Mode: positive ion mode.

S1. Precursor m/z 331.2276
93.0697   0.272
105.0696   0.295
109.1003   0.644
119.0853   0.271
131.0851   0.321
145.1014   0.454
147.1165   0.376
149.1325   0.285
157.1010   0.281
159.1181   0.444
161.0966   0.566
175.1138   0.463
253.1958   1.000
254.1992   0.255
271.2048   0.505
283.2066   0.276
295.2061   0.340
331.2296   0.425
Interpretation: Ion formula C21H31O3+; adduct and structure open. (p = 1.00). Retention time: 3.7 min.
Peak assignments: 93.0697 = C7H9+; 105.0696 = C8H9+; 109.1003 = C8H13+; 119.0853 = C9H11+; 131.0851 = C10H11+; 145.1014 = C11H13+; 147.1165 = C11H15+; 149.1325 = C11H17+; 157.1010 = C12H13+; 161.0966 = C11H13O+; 253.1958 = C19H25+ (loss of C2H6O3); 271.2048 = C19H27O+ (loss of C2H4O2); 283.2066 = C20H27O+ (loss of CH4O2); 295.2061 = C21H27O+ (loss of 2 H2O); 331.2296 = C21H31O3+ (precursor)

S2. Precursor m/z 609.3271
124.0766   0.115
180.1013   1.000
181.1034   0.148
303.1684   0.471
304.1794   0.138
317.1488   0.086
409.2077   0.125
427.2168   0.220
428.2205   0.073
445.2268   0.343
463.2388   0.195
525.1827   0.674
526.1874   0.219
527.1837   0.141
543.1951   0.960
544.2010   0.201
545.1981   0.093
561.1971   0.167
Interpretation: Likely formula C33H44N4O7 ([M+H]+, ion C33H45N4O7+). Likely class: Tetrapyrroles and derivatives. (p = 0.90). Retention time: 4.5 min.
Peak assignments: 124.0766 = C7H10NO+; 180.1013 = C10H14NO2+; 304.1794 = C20H22N3+; 317.1488 = C17H21N2O4+; 409.2077 = C19H29N4O6+; 427.2168 = C19H31N4O7+; 445.2268 = C31H29N2O+; 463.2388 = C31H31N2O2+
Ranked candidates for C33H44N4O7 [M+H]+: CCC1=C(C)C(Cc2[nH]c(Cc3[nH]c(CC4NC(=O)C(C)=C4CCO)c(C)c3CCC(=O)O)c(CCC(=O)O)c2C)NC1=O (23%); CC=C1C(=O)NC(Cc2[nH]c(Cc3[nH]c(=CC4NC(=O)C(C)C4CC)c(=CO)c3CCC(=O)O)c(CCC(=O)O)c2C)C1C (6%); CCC1C(=O)NC(Cc2[nH]c(Cc3[nH]c(C=C4NC(=O)C(C)C4CC)c(C)c3CCC(=O)O)c(CCC(=O)O)c2C)C1=CO (5%); other (66%)

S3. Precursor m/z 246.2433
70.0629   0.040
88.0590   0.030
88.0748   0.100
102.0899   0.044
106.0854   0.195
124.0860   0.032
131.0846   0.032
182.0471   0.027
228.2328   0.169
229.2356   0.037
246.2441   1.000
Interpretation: Ion formula C14H32NO2+; adduct and structure open. (p = 1.00). Retention time: 4.5 min.
Peak assignments: 88.0748 = C4H10NO+; 106.0854 = C4H12NO2+; 228.2328 = C14H30NO+ (loss of H2O); 246.2441 = C14H32NO2+ (precursor)
Ranked candidates: 2-[decyl(2-hydroxyethyl)amino]ethanol, CCCCCCCCCCN(CCO)CCO as [M+H]+ (43%); Myristic acid, CCCCCCCCCCCCCC(=O)O as [M+NH4]+ (12%); other (45%)

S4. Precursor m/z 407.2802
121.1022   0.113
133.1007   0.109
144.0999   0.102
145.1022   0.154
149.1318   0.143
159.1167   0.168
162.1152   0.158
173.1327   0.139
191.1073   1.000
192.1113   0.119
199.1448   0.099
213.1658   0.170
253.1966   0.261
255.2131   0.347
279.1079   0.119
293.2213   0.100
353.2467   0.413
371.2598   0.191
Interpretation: Ion formula C24H39O5+; adduct and structure open. Likely class: Steroids and steroid derivatives. (p = 0.96). Retention time: 4.5 min.
Peak assignments: 121.1022 = C9H13+; 133.1007 = C10H13+; 145.1022 = C11H13+; 149.1318 = C11H17+; 159.1167 = C12H15+; 173.1327 = C13H17+; 191.1073 = C12H15O2+; 353.2467 = C24H33O2+ (loss of 3 H2O); 371.2598 = C24H35O3+ (loss of 2 H2O)

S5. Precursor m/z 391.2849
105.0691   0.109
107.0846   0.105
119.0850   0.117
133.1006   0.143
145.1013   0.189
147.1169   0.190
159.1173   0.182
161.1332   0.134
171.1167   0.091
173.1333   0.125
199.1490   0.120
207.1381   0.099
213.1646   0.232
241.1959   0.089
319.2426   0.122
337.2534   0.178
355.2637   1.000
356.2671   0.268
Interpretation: Putatively cholic acid (C24H40O5, [M+H-H2O]+): CC(CCC(=O)O)C1CCC2C3C(O)CC4CC(O)CCC4(C)C3CC(O)C12C The spectrum does not separate it from Muricholic acid (CC(CCC(=O)O)C1CCC2C3C(O)C(O)C4CC(O)CCC4(C)C3CCC12C). Compound class: Steroids and steroid derivatives. Retention time: 4.5 min.
Peak assignments: 105.0691 = C8H9+; 107.0846 = C8H11+; 119.0850 = C9H11+; 133.1006 = C10H13+; 145.1013 = C11H13+; 147.1169 = C11H15+; 159.1173 = C12H15+; 161.1332 = C12H17+; 171.1167 = C13H15+; 173.1333 = C13H17+; 199.1490 = C15H19+; 207.1381 = C13H19O2+; 213.1646 = C16H21+; 241.1959 = C18H25+; 319.2426 = C24H31+ (loss of H8O4); 337.2534 = C24H33O+ (loss of 3 H2O); 355.2637 = C24H35O2+ (loss of 2 H2O)

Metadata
Organism: Acinonyx jubatus
Instrument: maXis
Study: SEED - Cheetah diet / liver necrosis study
Tags: cheetah, liver, diet, food, fecal
MassIVE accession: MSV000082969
